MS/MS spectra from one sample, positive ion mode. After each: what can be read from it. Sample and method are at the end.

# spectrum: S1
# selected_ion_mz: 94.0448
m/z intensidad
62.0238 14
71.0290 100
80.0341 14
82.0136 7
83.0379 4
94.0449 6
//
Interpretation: No confident match or formula. Eluted at 345 s.

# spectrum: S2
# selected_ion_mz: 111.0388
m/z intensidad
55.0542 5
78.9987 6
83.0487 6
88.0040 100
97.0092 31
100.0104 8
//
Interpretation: No confident match or formula. Eluted at 350 s.

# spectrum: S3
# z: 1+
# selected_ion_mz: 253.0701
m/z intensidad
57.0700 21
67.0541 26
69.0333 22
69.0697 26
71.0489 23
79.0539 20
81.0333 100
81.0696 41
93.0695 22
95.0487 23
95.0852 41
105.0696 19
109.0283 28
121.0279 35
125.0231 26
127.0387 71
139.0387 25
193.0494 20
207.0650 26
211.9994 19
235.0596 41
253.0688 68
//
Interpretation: Peaks explained: 235.0596 C12H11O5+, 127.0387 C6H7O3+, 81.0333 C5H5O+. Composition C12H13O6+; not identified further. Estimated probability 0.97. Eluted at 374 s.

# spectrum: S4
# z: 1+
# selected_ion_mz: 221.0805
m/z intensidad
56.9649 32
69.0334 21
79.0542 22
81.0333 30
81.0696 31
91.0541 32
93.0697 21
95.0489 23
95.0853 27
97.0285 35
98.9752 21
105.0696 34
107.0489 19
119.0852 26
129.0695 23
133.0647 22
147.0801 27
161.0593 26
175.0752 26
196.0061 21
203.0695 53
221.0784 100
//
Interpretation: Unassigned. Eluted at 357 s.

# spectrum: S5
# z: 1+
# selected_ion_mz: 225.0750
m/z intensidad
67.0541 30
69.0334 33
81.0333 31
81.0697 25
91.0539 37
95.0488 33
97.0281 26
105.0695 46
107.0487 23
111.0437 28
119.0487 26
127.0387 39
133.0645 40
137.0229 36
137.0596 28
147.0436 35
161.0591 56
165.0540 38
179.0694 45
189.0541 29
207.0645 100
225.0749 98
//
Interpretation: Fragment formulas: 207.0645 C11H11O4+, 179.0694 C10H11O3+, 161.0591 C10H9O2+, 105.0695 C8H9+. Composition C11H13O5+; not identified further. Estimated probability 0.99. Eluted at 364 s.

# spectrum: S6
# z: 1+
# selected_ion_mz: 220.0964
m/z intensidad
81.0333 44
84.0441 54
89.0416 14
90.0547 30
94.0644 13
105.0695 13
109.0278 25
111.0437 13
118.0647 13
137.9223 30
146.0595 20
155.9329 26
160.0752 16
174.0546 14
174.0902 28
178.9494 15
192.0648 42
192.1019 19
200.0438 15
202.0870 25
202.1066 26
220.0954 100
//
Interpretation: Assigned ions: 192.0648 C10H10NO3+, 84.0441 C4H6NO+, 81.0333 C5H5O+. Best ion formula, uncertain: C12H14NO3+. Estimated probability 0.54. Eluted at 362 s.

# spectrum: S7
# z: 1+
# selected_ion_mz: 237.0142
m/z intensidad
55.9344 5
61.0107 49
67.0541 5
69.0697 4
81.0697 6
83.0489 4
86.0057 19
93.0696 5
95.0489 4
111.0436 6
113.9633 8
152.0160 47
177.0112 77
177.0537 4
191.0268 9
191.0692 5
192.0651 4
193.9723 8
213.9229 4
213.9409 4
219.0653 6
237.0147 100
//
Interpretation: Fragments: 177.0112 C8H5N2OS+, 152.0160 C7H6NOS+, 86.0057 C3H4NS+, 61.0107 C2H5S+. Likely formula C10H8N2OS2 ([M+H]+, ion C10H9N2OS2+). Class: Benzothiazoles. Estimated probability 0.98. Eluted at 380 s.
Structure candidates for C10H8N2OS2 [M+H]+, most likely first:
  2-(4,5-dihydro-1,3-thiazol-2-yl)-1,3-benzothiazol-6-ol, Oc1ccc2nc(C3=NCCS3)sc2c1, p=23%
  2-(4,5-dihydro-1,3-thiazol-2-yl)-1,2-benzothiazol-3-one, O=c1c2ccccc2sn1C1=NCCS1, p=13%
  not listed, p=64%

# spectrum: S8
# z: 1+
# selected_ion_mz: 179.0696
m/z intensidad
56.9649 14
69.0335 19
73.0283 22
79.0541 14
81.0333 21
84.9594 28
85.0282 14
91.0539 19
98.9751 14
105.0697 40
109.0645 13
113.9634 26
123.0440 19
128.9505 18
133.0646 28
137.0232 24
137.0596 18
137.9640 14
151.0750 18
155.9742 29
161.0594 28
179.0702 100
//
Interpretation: Main product ions: 161.0594 C10H9O2+, 137.0232 C7H5O3+, 133.0646 C9H9O+, 105.0697 C8H9+, 81.0333 C5H5O+, 73.0283 C3H5O2+. Composition C10H11O3+; not identified further. Estimated probability 1.00. Eluted at 356 s.

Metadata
Sample origin: Mus musculus
Instrument: Q Exactive
Study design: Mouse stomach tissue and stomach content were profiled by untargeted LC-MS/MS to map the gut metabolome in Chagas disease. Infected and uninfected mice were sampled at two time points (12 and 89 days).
Material: stomach tissue
Method: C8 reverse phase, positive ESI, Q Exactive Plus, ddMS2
Dataset: Mice GIMap Stomach Positive
